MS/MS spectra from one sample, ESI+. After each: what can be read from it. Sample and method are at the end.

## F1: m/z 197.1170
179.1068, 100 "C11H15O2+"; 137.0962, 52 "C9H13O+"; 109.0650, 49 "C7H9O+"; 161.0962, 47 "C11H13O+"; 95.0492, 45 "C6H7O+"; 71.0495, 42 "C4H7O+"; 133.1013, 37; 99.0442, 36 "C5H7O2+"; 93.0701, 33 "C7H9+"; 137.0598, 32 "C8H9O2+"
-> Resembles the [M+H-H2O]+ spectrum of 5-(6-Methyl-6-hydroxyheptyl)furan-2(5H)-one (CC(C)(O)CCCCCC1C=CC(=O)O1, m/z 195.1380); the precursor differs by +O -CH2. Ion formula C11H17O3+. Treat the relationship as a lead only. RT 1.6 min.

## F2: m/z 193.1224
135.0806, 100; 59.0497, 77 "C3H7O+"; 133.1013, 30; 93.0700, 18 "C7H9+"; 175.1120, 14 "C12H15O+"; 91.0543, 13 "C7H7+"; 105.0699, 12 "C8H9+"; 193.1225, 12 "precursor"; 133.0650, 11 "C9H9O+"; 107.0856, 11 "C8H11+"
-> The ion is C12H17O2+. RT 1.8 min.

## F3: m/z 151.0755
109.0649, 100 "C7H9O+"; 123.0805, 40; 151.0758, 22 "precursor"; 128.0194, 19; 105.0700, 18 "C8H9+"; 81.0701, 16 "C6H9+"; 116.0308, 16; 91.0543, 13 "C7H7+"; 107.0856, 13 "C8H11+"; 122.0192, 11
-> The ion is C9H11O2+. Possibly formed in the source. RT 1.6 min.

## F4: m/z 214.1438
153.0912, 100 "C9H13O2+"; 135.0806, 94; 107.0857, 79 "C8H11+"; 155.0704, 60 "C8H11O3+"; 195.1016, 59; 93.0700, 51 "C7H9+"; 109.0648, 50 "C7H9O+"; 95.0493, 46 "C6H7O+"; 125.0963, 46; 95.0857, 45 "C7H11+"
-> Ion C11H20NO3+, likely [M+NH4]+ of C11H16O3; structure open. RT 1.7 min.

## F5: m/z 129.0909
83.0858, 100 "C6H11+"; 55.0548, 62 "C4H7+"; 69.0703, 43 "C5H9+"; 111.0807, 10 "C7H11O+"; 55.0184, 5 "C3H3O+"; 97.0077, 5; 86.0066, 5; 129.0910, 4 "precursor"; 84.0446, 4
-> Ion C7H13O2+, likely [M+H]+ of C7H12O2; structure open. Class: Lactones. RT 1.8 min.
Structure candidates for C7H12O2 [M+H]+, most likely first: CCC1CCCC(=O)O1 (0.04); 4-butan-2-yloxetan-2-one, CCC(C)C1CC(=O)O1 (0.04); CC1CCC(=O)OC1C (0.04); other (0.88)

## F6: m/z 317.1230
194.0575, 100 "C10H10O4+•"; 102.0915, 88; 209.0811, 72 "C11H13O4+"; 197.0810, 68 "C10H13O4+"; 263.0911, 48 "C14H15O5+"; 185.0809, 31 "C9H13O4+"; 167.0704, 29 "C9H11O3+"; 182.0575, 25 "C9H10O4+•"; 281.1017, 24 "C14H17O6+"; 81.0338, 24 "C5H5O+"
-> Ion C14H21O8+, likely [M+H]+ of C14H20O8; structure open. RT 1.7 min.

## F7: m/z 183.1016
165.0912, 100 "C10H13O2+"; 125.0598, 99 "C7H9O2+"; 99.0441, 97 "C5H7O2+"; 113.9638, 90; 123.0805, 88; 137.0962, 70 "C9H13O+"; 183.1017, 63 "precursor"; 95.0856, 50 "C7H11+"; 97.0649, 47 "C6H9O+"; 131.9743, 43
-> The ion is C10H15O3+. RT 1.8 min.

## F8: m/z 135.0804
135.0806, 100; 107.0856, 74 "C8H11+"; 79.0545, 41 "C6H7+"; 91.0543, 39 "C7H7+"; 93.0700, 26 "C7H9+"; 117.0699, 25 "C9H9+"; 105.0700, 21 "C8H9+"; 73.0651, 17; 56.9653, 16; 109.0650, 13 "C7H9O+"
-> The ion is C9H11O+. RT 1.8 min.

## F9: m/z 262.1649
209.1175, 100 "C12H17O3+"; 245.1385, 80 "C12H21O5+"; 167.1069, 53 "C10H15O2+"; 227.1281, 52 "C12H19O4+"; 197.1174, 42 "C11H17O3+"; 81.0702, 39 "C6H9+"; 191.1068, 37 "C12H15O2+"; 179.1068, 26 "C11H15O2+"; 101.0599, 22 "C5H9O2+"; 181.1225, 21 "C11H17O2+"
-> The ion is C12H24NO5+. RT 1.7 min.

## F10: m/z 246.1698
95.0492, 100 "C6H7O+"; 153.0912, 93 "C9H13O2+"; 99.0441, 40 "C5H7O2+"; 211.1330, 36 "C12H19O3+"; 85.0286, 23 "C4H5O2+"; 169.1225, 20 "C10H17O2+"; 211.0974, 17; 109.0649, 15 "C7H9O+"; 151.1120, 14 "C10H15O+"; 246.1703, 13 "precursor"
-> Ion C12H24NO4+, likely [M+NH4]+ of C12H20O4; structure open. RT 1.7 min.
Structure candidates for C12H20O4 [M+NH4]+, most likely first: CC(=O)CCC(=O)CCCCCCC(=O)O (in silico) (0.11); other (0.89)

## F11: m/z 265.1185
130.0500, 100 "C5H8NO3+"; 84.0446, 20 "C4H6NO+"; 136.0758, 17 "C8H10NO+"; 91.0543, 15 "C7H7+ benzyl/tropylium"; 129.0659, 13 "C5H9N2O2+"; 147.0765, 12 "C5H11N2O3+"; 83.0606, 5 "C4H7N2+"
-> Putatively Phenylacetylglutamine (C13H16N2O4, [M+H]+): NC(=O)CCC(NC(=O)Cc1ccccc1)C(=O)O A positional isomer or stereoisomer could give the same spectrum. RT 1.7 min.

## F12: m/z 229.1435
99.0442, 100 "C5H7O2+"; 95.0492, 61 "C6H7O+"; 135.0805, 42; 109.0649, 29 "C7H9O+"; 169.1225, 28 "C10H17O2+"; 153.0911, 25 "C9H13O2+"; 151.1120, 15 "C10H15O+"; 133.1013, 13; 71.0495, 12 "C4H7O+"; 193.1224, 11 "C12H17O2+"
-> Ion C12H21O4+, likely [M+H]+ of C12H20O4; structure open. RT 1.8 min.

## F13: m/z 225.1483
207.1381, 100 "C13H19O2+"; 99.0441, 55 "C5H7O2+"; 149.0964, 50 "C10H13O+"; 111.0805, 45 "C7H11O+"; 85.0649, 43 "C5H9O+"; 95.0492, 37 "C6H7O+"; 107.0856, 36 "C8H11+"; 165.0913, 31 "C10H13O2+"; 109.0649, 29 "C7H9O+"; 123.0806, 28
-> The ion is C13H21O3+. RT 1.7 min.

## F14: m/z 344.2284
89.0599, 100 "C4H9O2+"; 133.0860, 64; 327.2014, 31 "C14H31O8+"; 177.1123, 16 "C8H17O4+"; 181.0496, 6; 217.0386, 5
-> [M+NH4]+ of C14H30O8: heptaethylene glycol, OCCOCCOCCOCCOCCOCCOCCO. Class: Organooxygen compounds. RT 1.8 min.
Structure candidates for C14H30O8 [M+NH4]+, most likely first: heptaethylene glycol, OCCOCCOCCOCCOCCOCCOCCO (0.96); other (0.04)

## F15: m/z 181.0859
163.0755, 100 "C10H11O2+"; 181.0860, 70 "precursor"; 135.0805, 61; 95.0492, 37 "C6H7O+"; 99.0442, 36 "C5H7O2+"; 123.0805, 25; 93.0700, 23 "C7H9+"; 121.0649, 20 "C8H9O+"; 107.0857, 17 "C8H11+"; 153.0912, 13 "C9H13O2+"
-> The ion is C10H13O3+. RT 1.8 min.

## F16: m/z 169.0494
141.0548, 100 "C7H9O3+"; 169.0498, 62 "precursor"; 109.0650, 59; 141.0911, 44; 81.0701, 36 "C6H9+"; 109.0286, 34 "C6H5O2+"; 123.0806, 32; 99.0442, 29 "C5H7O2+"; 111.0442, 27 "C6H7O2+"; 126.0313, 21 "C6H6O3+•"
-> Ion C8H9O4+, likely [M+H]+ of C8H8O4; structure open. RT 1.7 min.

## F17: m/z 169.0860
123.0805, 100; 95.0856, 58 "C7H11+"; 141.0911, 26 "C8H13O2+"; 151.0755, 24 "C9H11O2+"; 169.0862, 21 "precursor"; 111.0442, 19 "C6H7O2+"; 99.0442, 18 "C5H7O2+"; 81.0701, 17 "C6H9+"; 125.0599, 15 "C7H9O2+"; 109.0649, 13 "C7H9O+"
-> The ion is C9H13O3+. RT 1.8 min.

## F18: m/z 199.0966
181.0861, 100 "C10H13O3+"; 95.0492, 84 "C6H7O+"; 135.0805, 51; 163.0755, 45 "C10H11O2+"; 99.0442, 35 "C5H7O2+"; 111.0806, 32 "C7H11O+"; 139.0755, 27 "C8H11O2+"; 153.0912, 24 "C9H13O2+"; 93.0700, 24 "C7H9+"; 97.0649, 21 "C6H9O+"
-> Ion C10H15O4+, likely [M+H]+ of C10H14O4; structure open. RT 1.8 min.

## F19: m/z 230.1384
95.0493, 100 "C6H7O+"; 153.0912, 43 "C9H13O2+"; 135.0806, 42; 99.0442, 36 "C5H7O2+"; 195.1017, 36 "C11H15O3+"; 95.0856, 25 "C7H11+"; 109.0650, 15 "C7H9O+"; 93.0700, 14 "C7H9+"; 85.0650, 14 "C5H9O+"; 213.1125, 14 "C11H17O4+"
-> The ion is C11H20NO4+. RT 1.7 min.

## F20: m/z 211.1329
99.0442, 100 "C5H7O2+"; 95.0492, 31 "C6H7O+"; 135.0805, 27; 169.1225, 26 "C10H17O2+"; 109.0649, 25 "C7H9O+"; 151.1119, 12 "C10H15O+"; 71.0495, 12 "C4H7O+"; 153.0912, 11 "C9H13O2+"; 133.1013, 10; 93.0700, 9 "C7H9+"
-> The ion is C12H19O3+. RT 1.8 min.

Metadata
Sample origin: Homo sapiens
MS platform: Q Exactive
This injection: clinical group: healthy; material: vagina; extract: ethanol-water (9:1); method: C18 positive ESI, Q Exactive
Dataset: Amerindians UrbanizationGradient
